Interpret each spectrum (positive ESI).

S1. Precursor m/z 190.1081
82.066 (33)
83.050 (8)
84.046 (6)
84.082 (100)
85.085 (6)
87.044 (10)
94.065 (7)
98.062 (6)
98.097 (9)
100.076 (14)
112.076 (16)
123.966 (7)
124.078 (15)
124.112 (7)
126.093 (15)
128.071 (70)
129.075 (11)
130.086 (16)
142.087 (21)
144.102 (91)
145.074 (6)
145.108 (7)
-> The ion is C8H16NO4+. (p = 1.00). Retention 19 s.
Peak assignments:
- 144.102 C7H14NO2+
- 142.087 C7H12NO2+
- 130.086 C6H12NO2+
- 128.071 C6H10NO2+
- 112.076 C6H10NO+
- 100.076 C5H10NO+
- 98.097 C6H12N+
- 98.062 C5H8NO+
- 94.065 C6H8N+
- 87.044 C4H7O2+
- 84.082 C5H10N+
- 83.050 C5H7O+
- 82.066 C5H8N+

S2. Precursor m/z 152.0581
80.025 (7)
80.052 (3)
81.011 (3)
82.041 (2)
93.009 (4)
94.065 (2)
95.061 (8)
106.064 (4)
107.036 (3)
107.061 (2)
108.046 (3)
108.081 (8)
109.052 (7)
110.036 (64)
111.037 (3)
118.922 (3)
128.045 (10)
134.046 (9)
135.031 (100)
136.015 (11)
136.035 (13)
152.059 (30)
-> The ion is C5H6N5O+. Likely class: Imidazopyrimidines. (p = 1.00). Retention 19 s.
Peak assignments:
- 152.059 precursor
- 135.031 C5H3N4O+
- 134.046 C5H4N5+
- 110.036 C4H4N3O+
- 109.052 C4H5N4+
- 93.009 C4HN2O+
- 80.025 C3H2N3+

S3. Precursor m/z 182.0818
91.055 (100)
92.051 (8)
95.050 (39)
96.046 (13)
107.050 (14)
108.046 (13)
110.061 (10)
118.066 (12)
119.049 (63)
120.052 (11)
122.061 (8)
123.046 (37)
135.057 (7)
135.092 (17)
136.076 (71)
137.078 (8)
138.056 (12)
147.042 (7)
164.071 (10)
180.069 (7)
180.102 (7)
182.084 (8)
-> C9H11NO3, [M+H]+: Tyrosine or an isomer (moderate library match). NC(Cc1ccc(O)cc1)C(=O)O The spectrum does not separate it from 3-Hydroxyphenylalanine (NC(Cc1cccc(O)c1)C(=O)O). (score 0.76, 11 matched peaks). Retention 22 s.
Peak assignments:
- 136.076 C8H10NO+
- 123.046 C7H7O2+
- 119.049 C8H7O+
- 118.066 C8H8N+
- 107.050 C7H7O+
- 95.050 C6H7O+
- 91.055 C7H7+

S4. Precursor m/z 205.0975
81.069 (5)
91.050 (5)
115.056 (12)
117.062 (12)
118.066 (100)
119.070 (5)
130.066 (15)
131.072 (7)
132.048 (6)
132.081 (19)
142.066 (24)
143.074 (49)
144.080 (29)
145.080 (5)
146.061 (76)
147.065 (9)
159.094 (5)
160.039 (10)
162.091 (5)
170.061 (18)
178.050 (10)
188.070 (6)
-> Putatively Tryptophan (C11H12N2O2, [M+H]+): NC(Cc1c[nH]c2ccccc12)C(=O)O. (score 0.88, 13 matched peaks). Retention 63 s.
Peak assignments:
- 170.061 C11H8NO+
- 159.094 C10H11N2+ tryptophan immonium
- 146.061 C9H8NO+
- 143.074 C10H9N+•
- 142.066 C10H8N+
- 132.081 C9H10N+ from *Cc1c[nH]c2ccccc12
- 130.066 C9H8N+ indolylmethyl (quinolinium)
- 118.066 C8H8N+ from *c1c[nH]c2ccccc12
- 115.056 C9H7+
- 91.050 C2H7N2O2+

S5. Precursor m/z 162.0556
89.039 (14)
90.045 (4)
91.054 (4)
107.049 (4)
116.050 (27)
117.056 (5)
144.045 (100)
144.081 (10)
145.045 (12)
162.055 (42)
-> C9H8NO2+; most likely C9H7NO2 as [M+H]+. No structure assigned. (p = 1.00). Retention 84 s.
Structure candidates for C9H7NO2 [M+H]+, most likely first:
- 2,4-Quinolinediol, Oc1cc(O)c2ccccc2n1 (0.14)
- 2,8-Quinolinediol, O=c1ccc2cccc(O)c2[nH]1 (0.06)
- quinoline-2,6-diol, Oc1ccc2nc(O)ccc2c1 (0.04)
- 7-hydroxy-1H-quinolin-2-one, O=c1ccc2ccc(O)cc2[nH]1 (0.04)
- not listed (0.72)
Peak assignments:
- 162.055 precursor
- 144.045 C9H6NO+
- 116.050 C8H6N+
- 89.039 C7H5+

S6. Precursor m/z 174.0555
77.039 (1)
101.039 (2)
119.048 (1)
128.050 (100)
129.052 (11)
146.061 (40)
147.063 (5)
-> The ion is C10H8NO2+. (p = 1.00). Retention 89 s.
Structure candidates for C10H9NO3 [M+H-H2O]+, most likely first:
- (2-oxo-2,3-dihydro-1H-indol-3-yl)acetic acid, O=C(O)CC1C(O)=Nc2ccccc21 (0.30)
- not listed (0.70)
Peak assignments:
- 146.061 C9H8NO+
- 128.050 C9H6N+

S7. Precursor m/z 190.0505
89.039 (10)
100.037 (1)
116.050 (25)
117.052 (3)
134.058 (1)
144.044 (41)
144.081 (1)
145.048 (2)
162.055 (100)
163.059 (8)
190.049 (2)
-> Level 2: Kynurenic acid | C10H7NO3 | [M+H]+ | O=C(O)c1cc(=O)c2ccccc2[nH]1 Could also be 1-oxo-1,2-dihydroisoquinoline-3-carboxylic acid (O=C(O)c1cc2ccccc2c(=O)[nH]1). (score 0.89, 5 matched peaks). Retention 95 s.
Peak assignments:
- 190.049 precursor
- 162.055 C9H8NO2+
- 144.044 C9H6NO+
- 116.050 C8H6N+
- 89.039 C7H5+

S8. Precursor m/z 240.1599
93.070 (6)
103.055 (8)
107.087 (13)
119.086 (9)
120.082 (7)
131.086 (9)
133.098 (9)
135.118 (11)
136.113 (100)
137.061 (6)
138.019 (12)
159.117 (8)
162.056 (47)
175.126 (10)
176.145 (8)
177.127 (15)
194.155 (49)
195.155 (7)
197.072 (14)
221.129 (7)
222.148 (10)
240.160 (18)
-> The ion is C13H22NO3+. (p = 0.99). Retention 156 s.
Peak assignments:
- 240.160 precursor
- 194.155 C12H20NO+
- 176.145 C12H18N+
- 159.117 C12H15+
- 137.061 C8H9O2+
- 136.113 C9H14N+
- 135.118 C10H15+
- 131.086 C10H11+
- 120.082 C8H10N+
- 119.086 C9H11+
- 107.087 C8H11+
- 103.055 C8H7+
- 93.070 C7H9+

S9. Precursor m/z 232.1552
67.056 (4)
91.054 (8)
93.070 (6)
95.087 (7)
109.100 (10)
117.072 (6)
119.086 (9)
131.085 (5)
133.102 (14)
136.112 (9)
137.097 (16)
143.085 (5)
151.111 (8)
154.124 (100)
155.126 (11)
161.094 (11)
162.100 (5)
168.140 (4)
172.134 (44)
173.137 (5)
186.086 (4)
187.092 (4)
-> The ion is C11H22NO4+. (p = 1.00). Retention 158 s.
Peak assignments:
- 172.134 C9H18NO2+
- 168.140 C10H18NO+
- 154.124 C9H16NO+
- 137.097 C9H13O+
- 136.112 C9H14N+
- 133.102 C10H13+
- 131.085 C10H11+
- 119.086 C9H11+
- 95.087 C7H11+
- 93.070 C7H9+
- 91.054 C7H7+

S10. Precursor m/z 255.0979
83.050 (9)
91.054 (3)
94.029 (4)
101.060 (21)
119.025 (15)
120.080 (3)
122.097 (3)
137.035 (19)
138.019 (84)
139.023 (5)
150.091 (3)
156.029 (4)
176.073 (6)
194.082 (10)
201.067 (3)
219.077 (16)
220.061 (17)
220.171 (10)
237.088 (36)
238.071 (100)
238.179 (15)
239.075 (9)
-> The ion is C11H15N2O5+. (p = 1.00). Retention 159 s.
Peak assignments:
- 238.071 C11H12NO5+
- 237.088 C11H13N2O4+
- 220.061 C11H10NO4+
- 219.077 C11H11N2O3+
- 194.082 C10H12NO3+
- 176.073 C10H10NO2+
- 156.029 C6H6NO4+
- 138.019 C6H4NO3+
- 137.035 C6H5N2O2+
- 101.060 C5H9O2+
- 83.050 C5H7O+

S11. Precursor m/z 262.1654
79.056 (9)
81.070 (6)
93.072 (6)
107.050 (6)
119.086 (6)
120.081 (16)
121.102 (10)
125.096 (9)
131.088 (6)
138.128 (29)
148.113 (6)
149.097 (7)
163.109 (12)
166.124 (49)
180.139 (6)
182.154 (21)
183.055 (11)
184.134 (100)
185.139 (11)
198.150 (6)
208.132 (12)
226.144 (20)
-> C12H24NO5+; most likely C12H23NO5 as [M+H]+. No structure assigned. (p = 0.97). Retention 159 s.
Peak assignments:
- 226.144 C12H20NO3+
- 198.150 C11H20NO2+
- 184.134 C10H18NO2+
- 180.139 C11H18NO+
- 166.124 C10H16NO+
- 149.097 C10H13O+
- 148.113 C10H14N+
- 138.128 C9H16N+
- 125.096 C8H13O+
- 121.102 C9H13+
- 120.081 C8H10N+
- 119.086 C9H11+
- 107.050 C7H7O+
- 81.070 C6H9+

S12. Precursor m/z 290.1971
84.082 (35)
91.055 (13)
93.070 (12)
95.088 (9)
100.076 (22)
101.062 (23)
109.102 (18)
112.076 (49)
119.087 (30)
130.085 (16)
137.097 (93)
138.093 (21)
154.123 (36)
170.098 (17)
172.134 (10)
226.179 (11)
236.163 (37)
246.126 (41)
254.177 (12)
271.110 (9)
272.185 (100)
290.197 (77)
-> C14H28NO5+; most likely C14H27NO5 as [M+H]+. No structure assigned. (p = 0.93). Retention 162 s.
Peak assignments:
- 290.197 precursor
- 272.185 C14H26NO4+
- 254.177 C14H24NO3+
- 172.134 C9H18NO2+
- 154.123 C9H16NO+
- 138.093 C8H12NO+
- 137.097 C9H13O+
- 119.087 C9H11+
- 112.076 C6H10NO+
- 109.102 C8H13+
- 100.076 C5H10NO+
- 93.070 C7H9+
- 91.055 C7H7+
- 84.082 C5H10N+

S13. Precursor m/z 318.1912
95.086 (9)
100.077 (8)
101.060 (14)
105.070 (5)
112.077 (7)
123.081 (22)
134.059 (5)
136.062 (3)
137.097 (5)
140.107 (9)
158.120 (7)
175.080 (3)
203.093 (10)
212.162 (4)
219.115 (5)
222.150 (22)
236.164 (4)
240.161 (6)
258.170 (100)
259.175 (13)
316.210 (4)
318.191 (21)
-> Tentative composition C15H28NO6+. (p = 0.79). Retention 164 s.
Peak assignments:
- 318.191 precursor
- 258.170 C13H24NO4+
- 240.161 C13H22NO3+
- 222.150 C13H20NO2+
- 203.093 C9H15O5+
- 140.107 C8H14NO+
- 137.097 C9H13O+
- 123.081 C8H11O+
- 112.077 C6H10NO+
- 105.070 C8H9+
- 101.060 C5H9O2+
- 100.077 C5H10NO+
- 95.086 C7H11+

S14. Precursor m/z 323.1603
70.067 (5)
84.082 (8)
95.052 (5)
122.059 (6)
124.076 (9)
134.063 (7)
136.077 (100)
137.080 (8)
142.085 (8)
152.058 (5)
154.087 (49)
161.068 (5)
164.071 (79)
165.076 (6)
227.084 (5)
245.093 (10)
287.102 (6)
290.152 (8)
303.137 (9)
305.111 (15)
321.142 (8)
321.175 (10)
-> The ion is C16H23N2O5+. (p = 0.99). Retention 167 s.
Peak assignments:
- 245.093 C13H13N2O3+
- 227.084 C13H11N2O2+
- 164.071 C9H10NO2+
- 154.087 C8H12NO2+
- 136.077 C8H10NO+
- 124.076 C7H10NO+
- 84.082 C5H10N+

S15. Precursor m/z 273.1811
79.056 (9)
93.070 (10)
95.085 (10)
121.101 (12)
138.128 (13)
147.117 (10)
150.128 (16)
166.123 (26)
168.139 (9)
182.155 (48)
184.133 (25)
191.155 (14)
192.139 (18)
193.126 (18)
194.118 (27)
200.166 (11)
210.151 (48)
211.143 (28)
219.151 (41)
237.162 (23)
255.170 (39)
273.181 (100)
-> Tentative composition C13H25N2O4+. (p = 0.74). Retention 170 s.
Peak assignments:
- 273.181 precursor
- 237.162 C13H21N2O2+
- 219.151 C13H19N2O+
- 210.151 C12H20NO2+
- 200.166 C11H22NO2+
- 194.118 C11H16NO2+
- 192.139 C12H18NO+
- 191.155 C12H19N2+
- 184.133 C10H18NO2+
- 182.155 C11H20NO+
- 168.139 C10H18NO+
- 166.123 C10H16NO+
- 150.128 C10H16N+
- 147.117 C11H15+
- 138.128 C9H16N+
- 121.101 C9H13+
- 93.070 C7H9+
- 79.056 C6H7+

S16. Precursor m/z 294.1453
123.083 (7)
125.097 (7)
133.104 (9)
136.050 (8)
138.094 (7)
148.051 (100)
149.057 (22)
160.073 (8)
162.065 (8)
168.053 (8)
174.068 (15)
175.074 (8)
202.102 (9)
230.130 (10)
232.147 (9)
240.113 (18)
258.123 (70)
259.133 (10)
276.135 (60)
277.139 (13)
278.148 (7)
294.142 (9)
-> C14H20N3O4+; most likely C14H19N3O4 as [M+H]+. No structure assigned. (p = 0.94). Retention 173 s.
Structure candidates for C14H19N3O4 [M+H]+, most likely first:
- O=C(O)CCCCCCC(O)c1cnc2cc[nH]c(=O)n12 (in silico) (0.09)
- O=c1[nH]cnc2c(CCC3CC(CO)C(O)C3O)c[nH]c12 (in silico) (0.03)
- not listed (0.88)
Peak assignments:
- 276.135 C14H18N3O3+
- 259.133 C14H17N3O2+•
- 240.113 C14H14N3O+
- 232.147 C13H18N3O+
- 230.130 C13H16N3O+
- 174.068 C9H8N3O+
- 160.073 C5H10N3O3+
- 148.051 C7H6N3O+
- 136.050 C6H6N3O+
- 125.097 C8H13O+

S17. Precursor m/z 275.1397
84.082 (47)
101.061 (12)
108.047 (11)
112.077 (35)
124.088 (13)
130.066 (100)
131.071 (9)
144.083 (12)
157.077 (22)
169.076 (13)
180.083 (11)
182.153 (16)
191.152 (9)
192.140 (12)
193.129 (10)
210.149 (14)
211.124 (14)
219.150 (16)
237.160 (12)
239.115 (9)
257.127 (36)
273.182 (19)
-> C15H19N2O3+; most likely C15H18N2O3 as [M+H]+. No structure assigned. (p = 0.95). Retention 174 s.
Structure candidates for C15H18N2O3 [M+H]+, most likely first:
- O=C(O)CCCCNCC(=O)c1c[nH]c2ccccc12 (in silico) (0.11)
- not listed (0.89)
Peak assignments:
- 219.150 C13H19N2O+
- 211.124 C14H15N2+
- 192.140 C12H18NO+
- 180.083 C13H10N+
- 157.077 C10H9N2+
- 130.066 C9H8N+
- 112.077 C6H10NO+
- 101.061 C5H9O2+
- 84.082 C5H10N+

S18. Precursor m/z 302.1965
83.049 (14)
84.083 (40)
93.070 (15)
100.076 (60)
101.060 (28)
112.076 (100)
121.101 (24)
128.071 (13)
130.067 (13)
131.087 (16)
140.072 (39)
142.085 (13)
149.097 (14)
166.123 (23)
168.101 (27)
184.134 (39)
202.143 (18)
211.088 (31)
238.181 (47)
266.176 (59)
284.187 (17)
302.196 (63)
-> The ion is C15H28NO5+. (p = 0.92). Retention 182 s.
Peak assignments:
- 302.196 precursor
- 284.187 C15H26NO4+
- 266.176 C15H24NO3+
- 238.181 C14H24NO2+
- 184.134 C10H18NO2+
- 166.123 C10H16NO+
- 149.097 C10H13O+
- 140.072 C7H10NO2+
- 131.087 C10H11+
- 130.067 C9H8N+
- 128.071 C6H10NO2+
- 121.101 C9H13+
- 112.076 C6H10NO+
- 101.060 C5H9O2+
- 100.076 C5H10NO+
- 93.070 C7H9+
- 83.049 C5H7O+

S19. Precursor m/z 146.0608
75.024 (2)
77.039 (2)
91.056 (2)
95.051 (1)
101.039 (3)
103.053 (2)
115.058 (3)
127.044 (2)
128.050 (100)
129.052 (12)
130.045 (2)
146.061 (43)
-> The ion is C9H8NO+. (p = 1.00). Retention 182 s.
Peak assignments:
- 146.061 precursor
- 128.050 C9H6N+

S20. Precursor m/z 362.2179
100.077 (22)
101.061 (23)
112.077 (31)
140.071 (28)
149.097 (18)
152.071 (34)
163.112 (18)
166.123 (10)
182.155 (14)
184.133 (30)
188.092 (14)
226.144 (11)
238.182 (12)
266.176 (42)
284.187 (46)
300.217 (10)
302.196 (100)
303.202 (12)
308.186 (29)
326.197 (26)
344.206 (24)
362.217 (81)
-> C17H32NO7+; most likely C17H31NO7 as [M+H]+. No structure assigned. (p = 0.98). Retention 184 s.
Peak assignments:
- 362.217 precursor
- 344.206 C17H30NO6+
- 326.197 C17H28NO5+
- 308.186 C17H26NO4+
- 302.196 C15H28NO5+
- 300.217 C16H30NO4+
- 284.187 C15H26NO4+
- 266.176 C15H24NO3+
- 238.182 C14H24NO2+
- 226.144 C12H20NO3+
- 188.092 C8H14NO4+
- 184.133 C10H18NO2+
- 182.155 C11H20NO+
- 166.123 C10H16NO+
- 163.112 C11H15O+
- 152.071 C8H10NO2+
- 149.097 C10H13O+
- 140.071 C7H10NO2+
- 112.077 C6H10NO+
- 101.061 C5H9O2+
- 100.077 C5H10NO+

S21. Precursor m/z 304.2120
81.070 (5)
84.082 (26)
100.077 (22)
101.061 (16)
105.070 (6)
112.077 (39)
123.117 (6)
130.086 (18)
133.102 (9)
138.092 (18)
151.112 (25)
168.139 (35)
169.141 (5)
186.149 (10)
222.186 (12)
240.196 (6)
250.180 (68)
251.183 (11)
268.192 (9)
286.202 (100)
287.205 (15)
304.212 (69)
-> C15H30NO5+; most likely C15H29NO5 as [M+H]+. No structure assigned. Likely class: Fatty Acyls. (p = 0.99). Retention 184 s.
Structure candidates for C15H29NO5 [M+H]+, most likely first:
- O=C(O)CCCCCCCC(O)CNCCCCC(=O)O (in silico) (0.11)
- not listed (0.89)
Peak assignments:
- 304.212 precursor
- 286.202 C15H28NO4+
- 268.192 C15H26NO3+
- 250.180 C15H24NO2+
- 240.196 C14H26NO2+
- 222.186 C14H24NO+
- 186.149 C10H20NO2+
- 168.139 C10H18NO+
- 151.112 C10H15O+
- 138.092 C8H12NO+
- 133.102 C10H13+
- 130.086 C6H12NO2+
- 123.117 C9H15+
- 112.077 C6H10NO+
- 105.070 C8H9+
- 101.061 C5H9O2+
- 100.077 C5H10NO+
- 84.082 C5H10N+
- 81.070 C6H9+

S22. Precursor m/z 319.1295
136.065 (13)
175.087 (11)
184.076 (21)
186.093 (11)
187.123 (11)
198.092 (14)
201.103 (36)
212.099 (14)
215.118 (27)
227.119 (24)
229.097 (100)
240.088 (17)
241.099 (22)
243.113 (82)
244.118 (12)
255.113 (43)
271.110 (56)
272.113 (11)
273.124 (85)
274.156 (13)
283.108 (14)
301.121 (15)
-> The ion is C16H19N2O5+. (p = 0.99). Retention 190 s.
Peak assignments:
- 301.121 C16H17N2O4+
- 283.108 C16H15N2O3+
- 273.124 C15H17N2O3+
- 271.110 C15H15N2O3+
- 255.113 C15H15N2O2+
- 243.113 C14H15N2O2+
- 241.099 C14H13N2O2+
- 240.088 C11H14NO5+
- 229.097 C13H13N2O2+
- 227.119 C14H15N2O+
- 215.118 C13H15N2O+
- 201.103 C12H13N2O+
- 198.092 C13H12NO+
- 187.123 C12H15N2+
- 186.093 C12H12NO+
- 184.076 C12H10NO+
- 175.087 C10H11N2O+

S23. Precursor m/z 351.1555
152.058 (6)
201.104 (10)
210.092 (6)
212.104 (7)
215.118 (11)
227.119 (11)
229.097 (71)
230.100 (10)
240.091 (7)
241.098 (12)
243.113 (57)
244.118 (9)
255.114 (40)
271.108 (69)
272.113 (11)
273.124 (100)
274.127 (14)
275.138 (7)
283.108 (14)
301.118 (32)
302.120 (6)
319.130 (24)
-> C17H23N2O6+; most likely C17H22N2O6 as [M+H]+. No structure assigned. (p = 0.94). Retention 191 s.
Peak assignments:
- 319.130 C16H19N2O5+
- 301.118 C16H17N2O4+
- 283.108 C16H15N2O3+
- 273.124 C15H17N2O3+
- 271.108 C15H15N2O3+
- 255.114 C15H15N2O2+
- 243.113 C14H15N2O2+
- 241.098 C14H13N2O2+
- 229.097 C13H13N2O2+
- 227.119 C14H15N2O+
- 215.118 C13H15N2O+
- 210.092 C14H12NO+
- 201.104 C12H13N2O+

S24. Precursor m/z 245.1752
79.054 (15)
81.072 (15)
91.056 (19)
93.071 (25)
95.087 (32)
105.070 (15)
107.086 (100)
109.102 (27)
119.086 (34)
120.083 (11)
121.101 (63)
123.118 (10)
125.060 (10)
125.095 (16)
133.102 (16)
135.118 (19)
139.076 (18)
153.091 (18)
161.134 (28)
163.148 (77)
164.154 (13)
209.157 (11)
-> C13H25O4+; most likely C13H24O4 as [M+H]+. No structure assigned. Likely class: Prenol lipids. (p = 0.95). Retention 200 s.
Peak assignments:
- 163.148 C12H19+
- 161.134 C12H17+
- 135.118 C10H15+
- 133.102 C10H13+
- 125.060 C7H9O2+
- 123.118 C9H15+
- 121.101 C9H13+
- 119.086 C9H11+
- 109.102 C8H13+
- 107.086 C8H11+
- 105.070 C8H9+
- 95.087 C7H11+
- 93.071 C7H9+
- 91.056 C7H7+
- 79.054 C6H7+

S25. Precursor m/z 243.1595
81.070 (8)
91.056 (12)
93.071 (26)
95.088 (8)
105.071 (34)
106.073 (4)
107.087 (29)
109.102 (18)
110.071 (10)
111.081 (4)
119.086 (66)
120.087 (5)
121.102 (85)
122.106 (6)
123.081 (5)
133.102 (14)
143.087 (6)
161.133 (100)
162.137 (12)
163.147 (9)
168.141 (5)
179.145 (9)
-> The ion is C13H23O4+. (p = 0.98). Retention 202 s.
Peak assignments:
- 179.145 C12H19O+
- 161.133 C12H17+
- 143.087 C11H11+
- 133.102 C10H13+
- 123.081 C8H11O+
- 121.102 C9H13+
- 119.086 C9H11+
- 111.081 C7H11O+
- 109.102 C8H13+
- 105.071 C8H9+
- 93.071 C7H9+
- 91.056 C7H7+
- 81.070 C6H9+

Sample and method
Source given for the study: Rhinoceros
MS platform: maXis
Preparation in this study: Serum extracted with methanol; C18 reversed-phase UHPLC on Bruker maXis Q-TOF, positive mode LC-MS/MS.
Extract: methanol
Material: serum
Project: SD Zoo - Rhino serum - 2020
